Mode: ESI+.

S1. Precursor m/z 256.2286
high [>40%]: [81.0694 [C6H9+], 83.0868 [C6H11+], 95.0852 [C7H11+]]
mid [10-40%]: [79.0531 [C6H7+], 93.0711 [C7H9+], 203.1803 [C15H23+]]
low [<10%]: [88.0808, 93.0564, 96.0888, 109.1010 [C8H13+], 122.1041, 123.0825, 123.1151, 136.0390, 185.9190, 204.1791, 211.2165, 240.2019]
Assignment: Likely formula C15H26O2 ([M+NH4]+, ion C15H30NO2+). Confidence 0.82. It comes off at 207 s.

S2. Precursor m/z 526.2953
high [>40%]: [79.0544 [C6H7+], 81.0701 [C6H9+], 91.0546 [C7H7+], 93.0703 [C7H9+], 105.0702 [C8H9+], 117.0701 [C9H9+], 385.2744 [C25H37O3+], 387.2890 [C25H39O3+]]
mid [10-40%]: [86.0962 [C5H12N+], 95.0855 [C7H11+], 98.9840 [H4O4P+], 105.0442, 119.0854 [C9H11+], 129.0681, 131.0849 [C10H11+], 133.0996, 184.0752, 386.2763]
Assignment: Ion formula C27H45NO7P+; adduct and structure open. Class: Glycerophospholipids. Confidence 0.99. It comes off at 227 s.

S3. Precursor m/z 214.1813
high [>40%]: [81.0700 [C6H9+], 95.0860 [C7H11+]]
mid [10-40%]: [79.0546 [C6H7+], 83.0846 [C6H11+], 91.0562, 93.0705 [C7H9+], 105.0468, 109.1024 [C8H13+], 179.1419 [C12H19O+], 197.1521 [C12H21O2+], 214.1812 [C12H24NO2+ (precursor)]]
low [<10%]: [82.0672, 92.0567, 96.0880, 100.0764 [C5H10NO+], 119.0864 [C9H11+], 131.0921, 135.1182 [C10H15+]]
Assignment: Ion formula C12H24NO2+; adduct and structure open. Confidence 0.97. It comes off at 173 s.

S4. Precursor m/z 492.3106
high [>40%]: [86.0967 [C5H12N+], 125.0001 [C2H6O4P+], 184.0737 [C5H15NO4P+], 376.2615 [C19H39NO4P+]]
mid [10-40%]: [98.9852 [H4O4P+], 104.1065 [C5H14NO+], 114.0661, 292.2032 [C14H31NO3P+], 302.1857 [C15H29NO3P+], 377.2602, 492.3060 [C24H47NO7P+ (precursor)]]
low [<10%]: [81.0689 [C6H9+], 83.0874, 154.1227 [C9H16NO+], 208.1437, 218.1312, 275.1783 [C14H28O3P+], 293.1828]
Assignment: LPC 16:2, C24H46NO7P, [M+H]+; lysophosphatidylcholine by its class-specific fragments. It comes off at 206 s.

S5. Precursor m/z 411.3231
high [>40%]: [182.1543 [C11H20NO+], 196.1702 [C12H22NO+]]
mid [10-40%]: [81.0701 [C6H9+], 95.0853 [C7H11+], 107.0850 [C8H11+], 154.1225 [C9H16NO+], 168.1402 [C10H18NO+], 183.1590, 199.1794 [C11H23N2O+], 210.1855 [C13H24NO+], 213.1973 [C12H25N2O+], 411.3240 [C23H43N2O4+ (precursor)]]
low [<10%]: [93.0706 [C7H9+], 109.1014 [C8H13+], 149.1322 [C11H17+], 197.1736, 393.3111 [C23H41N2O3+], 394.2997 [C23H40NO4+]]
Assignment: Best formula C23H42N2O4 as [M+H]+; not identified further. It comes off at 192 s.

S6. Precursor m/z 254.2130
high [>40%]: [79.0534 [C6H7+], 81.0701 [C6H9+], 83.0869 [C6H11+], 95.0868 [C7H11+], 254.2135 [C15H28NO2+ (precursor)]]
mid [10-40%]: [86.0612 [C4H8NO+], 91.0558 [C7H7+], 93.0686 [C7H9+], 97.0665 [C6H9O+], 105.0444, 107.0859 [C8H11+], 109.1024 [C8H13+], 110.0975 [C7H12N+], 121.1004 [C9H13+], 135.1163 [C10H15+], 208.2072 [C14H26N+], 226.2119, 236.2024 [C15H26NO+]]
Assignment: Ion formula C15H28NO2+; adduct and structure open. Confidence 0.99. It comes off at 190 s.

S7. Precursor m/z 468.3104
high [>40%]: [86.0962 [C5H12N+], 124.9998 [C2H6O4P+], 184.0734 [C5H15NO4P+]]
mid [10-40%]: [98.9818, 104.1071 [C5H14NO+], 376.2592 [C19H39NO4P+], 468.3140 [C22H47NO7P+ (precursor)]]
low [<10%]: [166.0641, 185.0759, 377.2601]
Assignment: Fragments are those of a lysophosphatidylcholine. Mass fits LPC 14:0, C22H46NO7P, as [M+H]+. The spectrum gives chain length, not branching or attachment site. It comes off at 207 s.

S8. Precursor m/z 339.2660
high [>40%]: [81.0695 [C6H9+], 154.1246 [C9H16NO+], 168.1396 [C10H18NO+]]
mid [10-40%]: [79.0546 [C6H7+], 91.0552 [C7H7+], 93.0712 [C7H9+], 95.0860 [C7H11+], 105.0700 [C8H9+], 107.0864 [C8H11+], 109.1012 [C8H13+], 119.0863 [C9H11+], 121.1011 [C9H13+], 133.1023 [C10H13+], 171.1505 [C9H19N2O+], 182.1552 [C11H20NO+], 185.1643 [C10H21N2O+], 287.2005, 339.2664 [C19H35N2O3+ (precursor)]]
Assignment: Ion formula probably C19H35N2O3+. Confidence 0.63. It comes off at 173 s.

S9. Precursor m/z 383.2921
high [>40%]: [81.0691 [C6H9+], 154.1233 [C9H16NO+], 196.1705 [C12H22NO+]]
mid [10-40%]: [79.0542 [C6H7+], 83.0859 [C6H11+], 91.0531 [C7H7+], 93.0704 [C7H9+], 95.0862 [C7H11+], 109.1010 [C8H13+], 140.1086 [C8H14NO+], 168.1379 [C10H18NO+], 171.1501 [C9H19N2O+], 182.1551 [C11H20NO+], 197.1686, 210.1861 [C13H24NO+], 213.1969 [C12H25N2O+]]
low [<10%]: [97.0997 [C7H13+], 119.0866 [C9H11+]]
Assignment: Ion formula C21H39N2O4+; adduct and structure open. Confidence 0.96. It comes off at 171 s.

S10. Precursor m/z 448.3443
high [>40%]: [85.0285 [C4H5O2+], 448.3424]
mid [10-40%]: [79.0544 [C6H7+], 81.0703 [C6H9+], 91.0536 [C7H7+], 95.0853 [C7H11+]]
low [<10%]: [84.0808 [C5H10N+], 86.0324, 93.0692 [C7H9+], 105.0698 [C8H9+], 115.0531, 121.1018 [C9H13+], 131.0882, 133.0979, 144.1033 [C7H14NO2+], 145.1032, 154.1264, 171.1155]
Assignment: Level 3: C27H45NO4 | [M+H]+ | CAR 20:4 or isomer. The chain is known only by its carbons and double bonds. It comes off at 226 s.

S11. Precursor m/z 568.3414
high [>40%]: [86.0966 [C5H12N+], 125.0001 [C2H6O4P+], 184.0740 [C5H15NO4P+]]
low [<10%]: [87.1007, 98.9847 [H4O4P+], 104.1067 [C5H14NO+], 185.0769, 568.3402 [C30H51NO7P+ (precursor)]]
Assignment: Level 3: LPC 22:6 | C30H50NO7P | [M+H]+. It comes off at 237 s.

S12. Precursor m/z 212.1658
high [>40%]: [79.0542 [C6H7+], 81.0696 [C6H9+], 83.0862 [C6H11+], 93.0699 [C7H9+], 149.1321 [C11H17+], 166.1593 [C11H20N+], 212.1656 [C12H22NO2+ (precursor)]]
mid [10-40%]: [83.0484 [C5H7O+], 86.0596 [C4H8NO+], 95.0847 [C7H11+], 97.0641 [C6H9O+], 105.0443, 105.0699 [C8H9+], 107.0869 [C8H11+], 111.0800 [C7H11O+], 121.1017 [C9H13+], 184.1692 [C11H22NO+], 194.1529 [C12H20NO+]]
Assignment: Ion formula C12H22NO2+; adduct and structure open. Confidence 1.00. It comes off at 164 s.

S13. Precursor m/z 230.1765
high [>40%]: [81.0699 [C6H9+], 83.0854 [C6H11+], 149.1328 [C11H17+], 166.1597 [C11H20N+], 212.1644 [C12H22NO2+]]
mid [10-40%]: [79.0547 [C6H7+], 86.0608, 91.0543 [C7H7+], 93.0705 [C7H9+], 95.0861 [C7H11+], 97.0668, 100.0747 [C5H10NO+], 107.0851 [C8H11+], 121.1012 [C9H13+], 124.1118 [C8H14N+], 167.1430 [C11H19O+], 184.1688 [C11H22NO+], 194.1543 [C12H20NO+]]
Assignment: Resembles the [M+H]+ spectrum of Dodecanedioic acid (O=C(O)CCCCCCCCCCC(=O)O, m/z 231.1591); the precursor differs by +HN -O. That gives C12H23NO3 ([M+H]+). The link is tentative. It comes off at 166 s.

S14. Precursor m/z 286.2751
high [>40%]: [79.0548 [C6H7+], 81.0705 [C6H9+], 83.0874, 95.0862 [C7H11+], 268.2300, 268.2657 [C17H34NO+]]
mid [10-40%]: [82.0657 [C5H8N+], 91.0554 [C7H7+], 93.0717 [C7H9+], 96.0835, 98.0997, 109.1028 [C8H13+], 166.1589, 222.2211 [C15H28N+], 238.2608, 240.2374, 250.2550 [C17H32N+], 269.2373]
Assignment: Ion formula C17H36NO2+; adduct and structure open. Confidence 1.00. It comes off at 199 s.

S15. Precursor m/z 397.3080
high [>40%]: [91.0541 [C7H7+], 95.0850 [C7H11+], 154.1229 [C9H16NO+], 168.1380 [C10H18NO+], 171.1507 [C9H19N2O+], 182.1533 [C11H20NO+], 196.1689 [C12H22NO+], 210.1853 [C13H24NO+], 397.3075 [C22H41N2O4+ (precursor)]]
mid [10-40%]: [81.0684 [C6H9+], 93.0704 [C7H9+], 97.1015 [C7H13+], 119.0832 [C4H11N2O2+], 121.0998 [C9H13+], 140.1041, 185.1651 [C10H21N2O+], 362.2763, 395.2521]
Assignment: Ion formula C22H41N2O4+; adduct and structure open. Confidence 0.94. It comes off at 177 s.

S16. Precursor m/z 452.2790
high [>40%]: [311.2587 [C19H35O3+]]
mid [10-40%]: [81.0708 [C6H9+], 83.0856 [C6H11+], 93.0698 [C7H9+], 95.0857 [C7H11+], 312.2637, 376.2575]
low [<10%]: [79.0541 [C6H7+], 97.0640 [C6H9O+], 105.0439, 107.0856 [C8H11+], 109.1022 [C8H13+], 121.1024 [C9H13+], 123.1168 [C9H15+], 135.1175 [C10H15+], 210.1858 [C13H24NO+], 280.2635 [C18H34NO+], 377.2651]
Assignment: lysophosphatidylethanolamine; LPE 16:1; C21H42NO7P; [M+H]+. Double-bond position and branching are not determined. It comes off at 210 s.

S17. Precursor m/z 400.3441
high [>40%]: [85.0287 [C4H5O2+]]
mid [10-40%]: [398.2410, 400.3428 [C23H46NO4+ (precursor)]]
low [<10%]: [86.0313, 144.1009 [C7H14NO2+], 341.2671]
Assignment: Ion formula C23H46NO4+; adduct and structure open. Confidence 1.00. It comes off at 230 s.

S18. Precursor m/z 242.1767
high [>40%]: [79.0534 [C6H7+], 81.0719, 93.0707 [C7H9+], 95.0864 [C7H11+], 105.0444]
mid [10-40%]: [84.0808 [C5H10N+], 84.9594, 91.0542 [C7H7+], 97.0642 [C6H9O+], 105.0691 [C8H9+], 119.0876, 129.0671, 133.1014 [C10H13+], 145.1048, 154.1214 [C9H16NO+], 161.0969 [C11H13O+], 161.1316 [C12H17+], 224.1649 [C13H22NO2+]]
Assignment: Ion formula C13H24NO3+; adduct and structure open. Confidence 0.91. It comes off at 169 s.

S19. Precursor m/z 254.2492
high [>40%]: [79.0544 [C6H7+], 81.0703 [C6H9+], 83.0853 [C6H11+], 93.0693 [C7H9+], 135.1175 [C10H15+], 254.2510 [C16H32NO+ (precursor)]]
mid [10-40%]: [77.0384 [C6H5+], 82.0629, 83.0489 [C5H7O+], 91.0547 [C7H7+], 95.0835, 96.0800 [C6H10N+], 97.0621, 109.1027 [C8H13+], 121.0988, 208.2056 [C14H26N+], 224.2434, 236.1939]
Assignment: Ion formula C16H32NO+; adduct and structure open. Confidence 0.96. It comes off at 188 s.

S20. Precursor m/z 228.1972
high [>40%]: [81.0694 [C6H9+], 95.0854 [C7H11+]]
mid [10-40%]: [79.0544 [C6H7+], 91.0536 [C7H7+], 93.0703 [C7H9+], 105.0434, 109.1004 [C8H13+], 175.1466, 211.1740, 228.1952 [C13H26NO2+ (precursor)]]
low [<10%]: [96.0891, 105.0702 [C8H9+], 107.0856 [C8H11+], 119.0846 [C9H11+], 123.1163 [C9H15+], 135.1173 [C10H15+], 193.1582 [C13H21O+], 212.1712]
Assignment: Ion formula C13H26NO2+; adduct and structure open. Confidence 0.98. It comes off at 184 s.

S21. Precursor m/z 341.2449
high [>40%]: [154.1227 [C9H16NO+], 168.1375 [C10H18NO+]]
mid [10-40%]: [81.0700 [C6H9+], 83.0871 [C6H11+], 91.0535 [C7H7+], 93.0684 [C7H9+], 95.0851 [C7H11+], 105.0708 [C8H9+], 109.1007 [C8H13+], 133.1025 [C10H13+], 171.1502 [C9H19N2O+], 182.1543 [C11H20NO+], 185.1645 [C10H21N2O+], 323.2372, 339.2626, 341.2448 [C18H33N2O4+ (precursor)]]
low [<10%]: [79.0536 [C6H7+], 119.0841 [C9H11+]]
Assignment: Likely formula C18H32N2O4 ([M+H]+, ion C18H33N2O4+). Confidence 0.83. It comes off at 178 s.

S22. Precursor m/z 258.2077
high [>40%]: [79.0535 [C6H7+], 81.0699 [C6H9+], 83.0851 [C6H11+], 95.0861 [C7H11+], 240.1954 [C14H26NO2+]]
mid [10-40%]: [93.0698 [C7H9+], 97.0636 [C6H9O+], 97.1022 [C7H13+], 105.0436, 107.0854 [C8H11+], 121.1023 [C9H13+], 124.1129 [C8H14N+], 135.1181 [C10H15+], 138.1263, 177.1648 [C13H21+], 194.1908 [C13H24N+], 195.1735 [C13H23O+], 241.1950]
Assignment: Likely formula C14H27NO3 ([M+H]+, ion C14H28NO3+). Confidence 0.98. It comes off at 181 s.
Structure candidates for C14H27NO3 [M+H]+, most likely first: 14-amino-14-oxotetradecanoic acid, NC(=O)CCCCCCCCCCCCC(=O)O (in silico), p=0.15 | something else, p=0.85

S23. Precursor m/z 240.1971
high [>40%]: [81.0695 [C6H9+], 83.0861 [C6H11+], 93.0705 [C7H9+], 240.1981 [C14H26NO2+ (precursor)]]
mid [10-40%]: [79.0557 [C6H7+], 82.0664 [C5H8N+], 84.9606, 86.0609 [C4H8NO+], 95.0843 [C7H11+], 105.0725, 107.0866 [C8H11+], 111.0821 [C7H11O+], 170.1943, 177.1633 [C13H21+], 194.1943, 195.1766 [C13H23O+], 212.2001 [C13H26NO+], 222.1932]
Assignment: Ion formula C14H26NO2+; adduct and structure open. Confidence 0.93. It comes off at 179 s.

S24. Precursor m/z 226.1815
high [>40%]: [81.0696 [C6H9+], 95.0851 [C7H11+], 121.1014 [C9H13+], 180.1765 [C12H22N+], 226.1799 [C13H24NO2+ (precursor)]]
mid [10-40%]: [79.0544 [C6H7+], 83.0844 [C6H11+], 86.0611 [C4H8NO+], 91.0542 [C7H7+], 93.0691 [C7H9+], 96.0822 [C6H10N+], 97.0631, 97.1000 [C7H13+], 107.0873 [C8H11+], 163.1500 [C12H19+], 181.1602 [C12H21O+], 198.1852 [C12H24NO+], 208.1700 [C13H22NO+]]
Assignment: Ion formula C13H24NO2+; adduct and structure open. Confidence 1.00. It comes off at 174 s.

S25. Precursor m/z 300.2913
high [>40%]: [282.2797 [C18H36NO+]]
mid [10-40%]: [79.0541 [C6H7+], 81.0713 [C6H9+], 82.0650 [C5H8N+], 83.0494 [C5H7O+], 91.0544 [C7H7+], 95.0839, 129.0702, 252.2692 [C17H34N+], 263.1857, 264.2691 [C18H34N+]]
low [<10%]: [117.0730, 122.1077, 123.1159 [C9H15+], 133.9791, 265.2736, 283.1810, 284.2993]
Assignment: Ion formula C18H38NO2+; adduct and structure open. Confidence 1.00. It comes off at 206 s.

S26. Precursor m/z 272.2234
high [>40%]: [79.0541 [C6H7+], 81.0697 [C6H9+], 83.0856 [C6H11+], 93.0690 [C7H9+], 95.0853 [C7H11+], 254.2127 [C15H28NO2+]]
mid [10-40%]: [83.0488 [C5H7O+], 96.0820 [C6H10N+], 97.0646 [C6H9O+], 105.0453, 107.0861 [C8H11+], 109.1007 [C8H13+], 135.1170 [C10H15+], 152.1439 [C10H18N+], 191.1790 [C14H23+], 208.2094, 209.1939, 226.2168 [C14H28NO+]]
Assignment: Likely formula C15H29NO3 ([M+H]+, ion C15H30NO3+). Class: Fatty Acyls. Confidence 0.95. It comes off at 191 s.
Structure candidates for C15H29NO3 [M+H]+, most likely first: 15-amino-15-oxopentadecanoic acid, NC(=O)CCCCCCCCCCCCCC(=O)O (in silico), p=0.13 | something else, p=0.87

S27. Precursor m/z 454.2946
high [>40%]: [313.2741 [C19H37O3+]]
mid [10-40%]: [81.0696 [C6H9+], 86.0984, 95.0856 [C7H11+], 97.1022 [C7H13+], 98.9843 [H4O4P+], 210.1853 [C13H24NO+], 282.2788 [C18H36NO+]]
low [<10%]: [82.0666 [C5H8N+], 85.1023 [C6H13+], 98.0649, 154.1220 [C9H16NO+], 227.2129, 238.2142, 257.2463 [C16H33O2+], 308.1947, 314.2723 [C18H36NO3+], 454.2903 [C21H45NO7P+ (precursor)]]
Assignment: lysophosphatidylethanolamine; LPE 16:0; C21H44NO7P; [M+H]+. Branching and the place of the chain on the backbone are not determined. It comes off at 227 s.

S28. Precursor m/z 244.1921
high [>40%]: [79.0543 [C6H7+], 81.0695 [C6H9+], 95.0866 [C7H11+], 226.1817 [C13H24NO2+]]
mid [10-40%]: [83.0480 [C5H7O+], 83.0844 [C6H11+], 91.0544 [C7H7+], 93.0691 [C7H9+], 97.1001 [C7H13+], 100.0767 [C5H10NO+], 105.0661, 131.0839, 163.1477 [C12H19+], 166.1692, 180.1749 [C12H22N+], 208.1702 [C13H22NO+], 212.1657 [C12H22NO2+], 227.1863]
Assignment: Likely formula C13H25NO3 ([M+H]+, ion C13H26NO3+). Confidence 0.91. It comes off at 192 s.

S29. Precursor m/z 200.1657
high [>40%]: [81.0697 [C6H9+], 95.0862 [C7H11+]]
mid [10-40%]: [79.0543 [C6H7+], 83.0852 [C6H11+], 93.0717 [C7H9+], 119.0838, 121.0981, 200.1620]
low [<10%]: [80.0594, 82.0742, 97.0666 [C6H9O+], 100.0768 [C5H10NO+], 105.0690 [C8H9+], 114.0912 [C6H12NO+], 135.1181 [C10H15+], 139.1079, 147.1127, 183.1478]
Assignment: Ion formula C11H22NO2+; adduct and structure open. Confidence 0.97. It comes off at 166 s.

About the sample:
Source: Mus musculus
MS platform: maXis
Material: footpad tissue
Data set: Molecular changes associated with cutaneous leishmaniasis
Keywords: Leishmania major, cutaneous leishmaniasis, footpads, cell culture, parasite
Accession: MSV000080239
